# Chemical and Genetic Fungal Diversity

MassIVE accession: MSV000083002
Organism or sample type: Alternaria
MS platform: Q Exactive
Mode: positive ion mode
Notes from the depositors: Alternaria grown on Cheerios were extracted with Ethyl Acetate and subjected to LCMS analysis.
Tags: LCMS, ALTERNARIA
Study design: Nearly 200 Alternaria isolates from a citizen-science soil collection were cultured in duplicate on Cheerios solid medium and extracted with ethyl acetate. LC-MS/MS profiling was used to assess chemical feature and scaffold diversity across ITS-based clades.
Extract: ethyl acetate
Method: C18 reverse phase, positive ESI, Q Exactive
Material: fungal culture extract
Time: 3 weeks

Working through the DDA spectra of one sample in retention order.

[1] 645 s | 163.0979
54.034 41 C3H4N+ (loss of C5H7N3)
68.050 2
80.037 4
81.045 46 C4H5N2+ (loss of C4H6N2)
82.053 52
83.060 2
95.060 10 C5H7N2+ (loss of C3H4N2)
97.076 2
98.071 2
105.034 2
107.086 3
120.056 3
121.064 9
121.076 3
122.071 100 C6H8N3+ (loss of C2H3N)
123.044 4
123.055 5
123.079 52 C6H9N3+•
136.087 30 C7H10N3+ (loss of HCN)
140.082 17
146.071 2
163.098 92 precursor
-> Composition C8H11N4+; not identified further.

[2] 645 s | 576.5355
57.070 5 C4H9+
60.045 6 C2H6NO+
67.054 5 C5H7+
69.070 8 C5H9+
79.054 5 C6H7+
81.070 10 C6H9+
83.086 7 C6H11+
95.086 12 C7H11+
96.081 7 C6H10N+
97.101 5 C7H13+
105.070 5 C8H9+
108.081 6 C7H10N+
109.101 6 C8H13+
121.101 5
133.101 6
147.117 5
259.242 9 C19H31+
276.269 100 C19H34N+
277.274 11
282.279 5 C18H36NO+
294.280 10 C19H36NO+
558.523 11 C37H68NO2+ (loss of H2O)
-> Lipid Cer 37:3;O2 (C37H69NO3, [M+H]+); chains and positions are not fixed.

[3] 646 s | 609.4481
114.055 2
157.097 1
163.037 27 C7H8NaO3+
164.040 1
194.118 3
195.121 2
204.063 1
303.230 3
304.233 1
306.279 7
307.283 2
309.298 1
328.261 9
329.265 3
454.310 3
465.130 2
469.402 100 C30H54NaO2+ (loss of C7H8O3)
470.405 18
482.306 2
-> Composition C37H62NaO5+; not identified further. Another ion of the same compound would help confirm this.

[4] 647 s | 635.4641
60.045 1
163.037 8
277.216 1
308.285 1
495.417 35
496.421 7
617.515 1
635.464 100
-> No confident match or formula.

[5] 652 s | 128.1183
56.050 1
58.065 3
59.061 7 C2H7N2+ (loss of C4H7N)
60.045 3
70.065 21 C4H8N+ (loss of C2H6N2)
71.060 2
82.065 2
83.060 3
84.081 4
85.040 1
85.076 7 C4H9N2+ (loss of C2H5N)
86.060 3
86.071 1
86.097 1
87.092 2
97.076 1
100.087 2
111.092 100 C6H11N2+ (loss of NH3)
112.095 5
128.118 22 precursor
-> Composition C6H14N3+; not identified further.
Chance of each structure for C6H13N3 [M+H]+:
- 2-(2-methyl-4,5-dihydroimidazol-1-yl)ethanamine, CC1=NCCN1CCN: 10%
- something else: 90%

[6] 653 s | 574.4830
67.054 63 C5H7+
69.070 14 C5H9+
81.070 100 C6H9+
83.086 13 C6H11+
93.070 12 C7H9+
95.086 96 C7H11+
97.101 11 C7H13+
107.086 11 C8H11+
109.101 63 C8H13+
121.101 13
123.117 58 C9H15+
133.101 8
135.117 11
137.133 27 C10H17+
149.132 8 C11H17+
161.132 8 C12H17+
173.132 8 C13H17+
223.170 8 C14H23O2+
243.210 10 C18H27+
261.222 10 C18H29O+
279.232 82 C18H31O2+
280.235 8
-> Composition C36H64NO4+; not identified further.

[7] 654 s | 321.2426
69.070 5 C5H9+
71.086 2 C5H11+
81.070 5 C6H9+
83.086 3 C6H11+
93.070 3 C7H9+
95.086 6 C7H11+
97.101 3 C7H13+
107.086 4 C8H11+
109.065 3 C7H9O+
109.101 4 C8H13+
119.086 3 C9H11+
121.101 6
123.080 21 C8H11O+ (loss of C12H22O2)
123.117 3 C9H15+ (loss of C11H18O3)
137.096 3 C9H13O+ (loss of C11H20O2)
163.112 5 C11H15O+ (loss of C9H18O2)
179.143 31 C12H19O+ (loss of C8H14O2)
265.180 24 C16H25O3+ (loss of C4H8)
266.184 3
303.160 3
303.231 7 C20H31O2+ (loss of H2O)
321.242 100 precursor
-> Composition C20H33O3+; not identified further.

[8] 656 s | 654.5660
55.055 18 C4H7+
57.070 23 C4H9+
67.054 39 C5H7+
69.070 41 C5H9+
71.086 17 C5H11+
81.070 57 C6H9+
83.086 47 C6H11+
93.070 20 C7H9+
95.086 65 C7H11+
97.101 34 C7H13+
107.086 16 C8H11+
109.101 37 C8H13+
121.101 31
123.117 16 C9H15+
135.117 20
245.226 15 C18H29+
263.237 14 C18H31O+
337.274 20 C21H37O3+
339.289 100 C21H39O3+
355.284 24 C21H39O4+
601.519 37 C39H69O4+ (loss of 2 H2O + NH3)
619.529 32 C39H71O5+ (loss of H2O + NH3)
-> Composition C39H76NO6+; not identified further.

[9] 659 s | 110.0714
56.050 1 C3H6N+ (loss of C2H2N2)
67.054 1
68.050 8 C4H6N+ (loss of CH2N2)
69.045 15 C3H5N2+ (loss of C2H3N)
70.065 9 C4H8N+ (loss of CN2)
71.073 1
81.045 1 C4H5N2+ (loss of CH3N)
82.065 2
83.060 5 C4H7N2+ (loss of HCN)
84.081 1
87.004 1
93.045 2 C5H5N2+ (loss of NH3)
94.065 3
96.068 1
110.071 100 precursor
-> Composition C5H8N3+; not identified further.

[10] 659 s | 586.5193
62.060 35 C2H8NO+
67.054 2
69.070 2
81.070 5 C6H9+
83.086 2
93.070 1
95.086 4 C7H11+
98.060 2
107.086 1
109.101 3
121.101 2
304.264 3
306.279 100 C20H36NO+
307.284 11
308.295 2
324.290 21 C20H38NO2+
325.293 2
586.520 4 precursor
-> Composition C38H68NO3+; not identified further. Class: Fatty Acyls.

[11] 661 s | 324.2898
55.055 2
57.070 3
62.060 100 C2H8NO+
67.054 7 C5H7+
69.070 6 C5H9+
71.086 3
81.070 10 C6H9+
83.086 6 C6H11+
85.101 2
93.070 3
95.086 11 C7H11+
97.101 4 C7H13+
107.085 2
109.101 6 C8H13+
121.101 3
123.117 3
133.101 2
135.117 3
149.133 2
306.279 4 C20H36NO+ (loss of H2O)
307.262 3
324.290 13 precursor
-> Composition C20H38NO2+; not identified further. Class: Organonitrogen compounds.

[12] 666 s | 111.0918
54.034 1 C3H4N+ (loss of C3H7N)
55.055 1
56.050 2 C3H6N+ (loss of C3H5N)
58.065 1 C3H8N+ (loss of C3H3N)
67.054 1
68.050 9 C4H6N+ (loss of C2H5N)
69.045 9 C3H5N2+ (loss of C3H6)
69.070 1
70.065 22 C4H8N+ (loss of C2H3N)
71.060 8 C3H7N2+ (loss of C3H4)
71.073 1
81.045 1
82.065 1 C5H8N+ (loss of CH3N)
83.060 4 C4H7N2+ (loss of C2H4)
84.056 1
84.081 3 C5H10N+ (loss of HCN)
85.076 4 C4H9N2+ (loss of C2H2)
93.045 1
94.065 5 C6H8N+ (loss of NH3)
95.060 5 C5H7N2+ (loss of CH4)
96.068 2
111.092 100 precursor
-> Composition C6H11N2+; not identified further.

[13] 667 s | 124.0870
54.034 2 C3H4N+ (loss of C3H6N2)
56.050 2 C3H6N+ (loss of C3H4N2)
68.050 1 C4H6N+ (loss of C2H4N2)
70.065 1
80.049 1 C5H6N+ (loss of CH4N2)
81.045 10 C4H5N2+ (loss of C2H5N)
82.053 9
82.065 1 C5H8N+ (loss of CH2N2)
83.060 14 C4H7N2+ (loss of C2H3N)
95.060 1 C5H7N2+ (loss of CH3N)
96.068 1
97.076 2 C5H9N2+ (loss of HCN)
107.060 3 C6H7N2+ (loss of NH3)
108.081 1
124.087 100 precursor
-> Composition C6H10N3+; not identified further.

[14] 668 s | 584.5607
57.070 9 C4H9+
60.045 100 C2H6NO+
67.054 6 C5H7+
71.086 8 C5H11+
81.070 8 C6H9+
83.086 5 C6H11+
85.101 6 C6H13+
95.086 11 C7H11+
109.101 6 C8H13+
252.269 6 C17H34N+
264.269 43 C18H34N+
265.250 10
270.280 5 C17H36NO+
282.279 50 C18H36NO+
283.284 5
284.295 14 C18H38NO+
300.290 37 C18H38NO2+
318.300 12 C18H40NO3+
548.540 11 C36H70NO2+ (loss of 2 H2O)
566.550 58 C36H72NO3+ (loss of H2O)
567.554 12
584.569 10
-> Ion C36H74NO4+, likely [M+H]+ of C36H73NO4; structure open.

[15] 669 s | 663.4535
57.070 15
147.117 1
251.047 1
307.110 1
327.078 16 C18H16O4P+
328.081 2
383.141 43 C22H24O4P+
384.144 5
439.203 67 C26H32O4P+
440.206 10
495.266 100 C30H40O4P+ (loss of C12H24)
496.269 18
551.329 42 C34H48O4P+ (loss of C8H16)
552.332 9
607.391 31 C38H56O4P+ (loss of C4H8)
608.394 8
663.452 9 precursor
-> [M+H]+ of Tris(2,4-di-tert-butylphenyl)phosphate (C42H63O4P); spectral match. CC(C)(C)c1ccc(OP(=O)(Oc2ccc(C(C)(C)C)cc2C(C)(C)C)Oc2ccc(C(C)(C)C)cc2C(C)(C)C)c(C(C)(C)C)c1 No standard was run, so an isomer is possible.

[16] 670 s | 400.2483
57.070 31 C4H9+
71.086 19 C5H11+
73.028 19 C3H5O2+
81.070 35 C6H9+
83.086 16 C6H11+
95.086 30 C7H11+
105.070 26 C8H9+
107.086 31 C8H11+
109.101 24 C8H13+
119.085 18 C9H11+
135.117 19
136.121 19
145.101 36 C11H13+
147.117 20
148.120 29
159.117 19 C12H15+
161.133 20 C12H17+
162.136 24
196.096 34 C10H14NO3+
201.164 100 C15H21+ (loss of C9H13NO4)
382.235 20
400.247 34 precursor
-> Ion C24H34NO4+, likely [M+H]+ of C24H33NO4; structure open.
Chance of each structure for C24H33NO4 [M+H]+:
- CC=CC=CC1C=CC2CC(C)CCC2C1(C)C(O)=C1C(=O)C(CO)N(C)C1=O: 20%
- Altersetin, CC=CC=CC1C=CC2CC(C)CCC2C1(C)C(O)=C1C(=O)NC(C(C)O)C1=O: 17%
- something else: 63%

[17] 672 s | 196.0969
69.070 3 C5H9+ (loss of C5H5NO3)
81.070 8 C6H9+ (loss of C4H5NO3)
109.065 8 C7H9O+ (loss of C3H5NO2)
109.101 2 C8H13+ (loss of C2HNO3)
112.076 5 C6H10NO+ (loss of C4H4O2)
122.096 4 C8H12N+ (loss of C2H2O3)
128.034 3 C5H6NO3+ (loss of C5H8)
133.065 2 C9H9O+ (loss of CH5NO2)
135.044 2 C8H7O2+ (loss of C2H7NO)
136.039 2 C7H6NO2+ (loss of C3H8O)
137.060 19 C8H9O2+ (loss of C2H5NO)
140.034 5 C6H6NO3+ (loss of C4H8)
150.091 7 C9H12NO+ (loss of CH2O2)
151.076 3 C9H11O2+ (loss of CH3NO)
153.091 3 C9H13O2+ (loss of HNCO)
154.050 3 C7H8NO3+ (loss of C3H6)
154.086 3 C8H12NO2+ (loss of C2H2O)
156.102 4
178.086 25 C10H12NO2+ (loss of H2O)
179.070 2 C10H11O3+ (loss of NH3)
179.091 3
196.097 100 precursor
-> Composition C10H14NO3+; not identified further. May be an in-source fragment of 16.

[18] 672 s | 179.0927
56.013 21 C2H2NO+ (loss of C6H9N3)
81.070 4
95.060 15 C5H7N2+ (loss of C3H4N2O)
95.086 4
96.056 8 C4H6N3+ (loss of C4H5NO)
97.040 24 C4H5N2O+ (loss of C4H6N2)
98.048 4
110.071 7 C5H8N3+ (loss of C3H3NO)
119.086 4
120.044 19 C7H6NO+ (loss of CH5N3)
120.055 4 C6H6N3+ (loss of C2H5NO)
133.101 4
136.087 5 C7H10N3+ (loss of HNCO)
137.082 100 C6H9N4+ (loss of C2H2O)
138.055 6
138.066 9 C6H8N3O+ (loss of C2H3N)
138.091 5
138.103 9
139.112 4
161.082 4
162.103 4
179.093 34 precursor
-> Composition C8H11N4O+; not identified further.

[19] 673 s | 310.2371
67.054 17 C5H7+
69.070 4 C5H9+
71.086 4 C5H11+
79.054 3 C6H7+
81.070 18 C6H9+
83.086 4 C6H11+
93.070 3 C7H9+
95.085 6 C7H11+
97.101 6 C7H13+
99.080 4 C6H11O+
107.085 5 C8H11+
109.101 4 C8H13+
121.101 3
125.096 3 C8H13O+ (loss of C10H19NO2)
133.101 3
135.117 3
150.128 3 C10H16N+ (loss of C8H16O3)
275.199 4
291.194 3
292.227 33 C18H30NO2+ (loss of H2O)
293.210 18
310.238 100 precursor
-> Composition C18H32NO3+; not identified further.

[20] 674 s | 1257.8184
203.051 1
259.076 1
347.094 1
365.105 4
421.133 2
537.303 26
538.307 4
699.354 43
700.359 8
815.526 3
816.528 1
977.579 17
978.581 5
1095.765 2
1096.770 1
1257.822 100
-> No confident match or formula.
